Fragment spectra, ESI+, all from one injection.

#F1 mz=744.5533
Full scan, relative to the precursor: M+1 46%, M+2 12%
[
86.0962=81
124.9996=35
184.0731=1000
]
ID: Likely formula C41H78NO8P ([M+H]+, ion C41H79NO8P+). (p = 1.00). Elutes at 18.8 min. Collision energy 30.
Fragment ions: 184.0731 C5H15NO4P+ | 86.0962 C5H12N+

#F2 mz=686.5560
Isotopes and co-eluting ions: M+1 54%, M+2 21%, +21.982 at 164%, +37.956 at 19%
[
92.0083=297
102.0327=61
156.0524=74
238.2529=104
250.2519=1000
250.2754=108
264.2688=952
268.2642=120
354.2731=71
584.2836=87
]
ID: Level 3: HexCer 33:1;O2 | C39H75NO8 | [M+H]+. Only the total of carbons and double bonds is known. Elutes at 18.9 min. Collision energy 30.
Fragment ions: 264.2688 C18H34N+ | 250.2519 C17H32N+ | 238.2529 C16H32N+ | 102.0327 C7H4N+

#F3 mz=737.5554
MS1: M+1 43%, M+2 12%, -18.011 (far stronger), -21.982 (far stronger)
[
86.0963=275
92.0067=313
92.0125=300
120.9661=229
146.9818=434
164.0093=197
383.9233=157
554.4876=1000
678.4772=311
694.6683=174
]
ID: Likely formula C40H79N2O6P ([M+Na]+, ion C40H79N2NaO6P+). (p = 1.00). Elutes at 18.8 min. Collision energy 30.
Fragment ions: 554.4876 C35H65NNaO2+ | 146.9818 C2H5NaO4P+ | 86.0963 C5H12N+

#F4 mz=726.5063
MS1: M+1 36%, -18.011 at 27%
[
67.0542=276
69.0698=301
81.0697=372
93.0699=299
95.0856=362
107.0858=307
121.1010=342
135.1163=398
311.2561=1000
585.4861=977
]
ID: phosphatidylethanolamine; PE 35:4; C40H72NO8P; [M+H]+. Elutes at 18.8 min. Collision energy 30.
Fragment ions: 585.4861 C38H65O4+ | 135.1163 C10H15+ | 121.1010 C9H13+ | 107.0858 C8H11+ | 95.0856 C7H11+ | 93.0699 C7H9+ | 81.0697 C6H9+ | 69.0698 C5H9+ | 67.0542 C5H7+

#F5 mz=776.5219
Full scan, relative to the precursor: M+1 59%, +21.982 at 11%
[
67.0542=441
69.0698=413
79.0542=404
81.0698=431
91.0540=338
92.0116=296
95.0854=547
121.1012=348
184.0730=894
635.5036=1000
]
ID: Composition C44H75NO8P+; not identified further. (p = 1.00). Elutes at 18.8 min. Collision energy 30.
Fragment ions: 635.5036 C42H67O4+ | 184.0730 C5H15NO4P+ | 121.1012 C9H13+ | 95.0854 C7H11+ | 91.0540 C7H7+ | 81.0698 C6H9+ | 79.0542 C6H7+ | 69.0698 C5H9+ | 67.0542 C5H7+

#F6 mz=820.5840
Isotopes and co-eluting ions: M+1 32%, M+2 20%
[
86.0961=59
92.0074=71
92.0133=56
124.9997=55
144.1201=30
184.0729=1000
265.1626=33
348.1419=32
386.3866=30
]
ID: Composition C47H83NO8P+; not identified further. (p = 0.99). Elutes at 18.9 min. Collision energy 30.
Fragment ions: 184.0729 C5H15NO4P+ | 124.9997 C2H6O4P+ | 86.0961 C5H12N+

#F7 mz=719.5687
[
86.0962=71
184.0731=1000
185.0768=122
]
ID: Likely formula C39H79N2O7P ([M+H]+, ion C39H80N2O7P+). (p = 0.91). Elutes at 18.8 min. Collision energy 30.
Fragment ions: 184.0731 C5H15NO4P+ | 86.0962 C5H12N+

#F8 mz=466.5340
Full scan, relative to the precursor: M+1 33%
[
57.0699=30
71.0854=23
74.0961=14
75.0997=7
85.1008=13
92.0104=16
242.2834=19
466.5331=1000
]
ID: Composition C32H68N+; not identified further. (p = 0.99). Elutes at 18.8 min. Collision energy 30.
Fragment ions: 466.5331 precursor | 242.2834 C16H36N+ | 85.1008 C6H13+ | 74.0961 C4H12N+ | 71.0854 C5H11+ | 57.0699 C4H9+

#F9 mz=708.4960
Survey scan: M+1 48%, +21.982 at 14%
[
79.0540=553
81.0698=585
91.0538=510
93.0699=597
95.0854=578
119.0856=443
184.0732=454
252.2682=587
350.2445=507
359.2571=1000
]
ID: Composition C40H71NO7P+; not identified further. (p = 0.96). Elutes at 18.9 min. Collision energy 30.
Fragment ions: 359.2571 C23H35O3+ | 350.2445 C17H37NO4P+ | 252.2682 C17H34N+ | 184.0732 C5H15NO4P+ | 119.0856 C9H11+ | 95.0854 C7H11+ | 93.0699 C7H9+ | 91.0538 C7H7+ | 81.0698 C6H9+ | 79.0540 C6H7+

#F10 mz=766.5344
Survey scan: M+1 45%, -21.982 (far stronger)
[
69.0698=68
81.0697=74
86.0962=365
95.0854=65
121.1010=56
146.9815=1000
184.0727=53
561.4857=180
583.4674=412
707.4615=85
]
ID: Composition C41H78NNaO8P+; not identified further. (p = 0.99). Elutes at 18.8 min. Collision energy 30.
Fragment ions: 707.4615 C38H69NaO8P+ | 146.9815 C2H5NaO4P+ | 121.1010 C9H13+ | 95.0854 C7H11+ | 86.0962 C5H12N+ | 81.0697 C6H9+ | 69.0698 C5H9+

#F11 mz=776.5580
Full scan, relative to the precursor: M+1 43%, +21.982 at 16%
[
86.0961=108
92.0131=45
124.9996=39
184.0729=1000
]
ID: Composition C45H79NO7P+; not identified further. (p = 0.97). Elutes at 18.9 min. Collision energy 30.
Fragment ions: 184.0729 C5H15NO4P+ | 86.0961 C5H12N+

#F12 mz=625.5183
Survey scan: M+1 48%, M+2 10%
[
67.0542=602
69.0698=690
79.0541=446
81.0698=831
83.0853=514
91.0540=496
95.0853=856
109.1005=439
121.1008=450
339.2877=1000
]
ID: Composition C41H69O4+; not identified further. (p = 0.99). Elutes at 18.8 min. Collision energy 30.
Fragment ions: 339.2877 C21H39O3+ | 121.1008 C9H13+ | 109.1005 C8H13+ | 95.0853 C7H11+ | 91.0540 C7H7+ | 83.0853 C6H11+ | 81.0698 C6H9+ | 79.0541 C6H7+ | 69.0698 C5H9+ | 67.0542 C5H7+

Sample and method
Sample origin: Mus musculus
MS platform: Thermo Q Exactive Orbitrap
Dose: 100 uM
Treatment: odd-chain fatty acid mix (FA 15:0, FA 17:0)
Time: 96 h
Material: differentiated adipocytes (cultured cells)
Genotype: wild type
Strain: 3T3-L1
Data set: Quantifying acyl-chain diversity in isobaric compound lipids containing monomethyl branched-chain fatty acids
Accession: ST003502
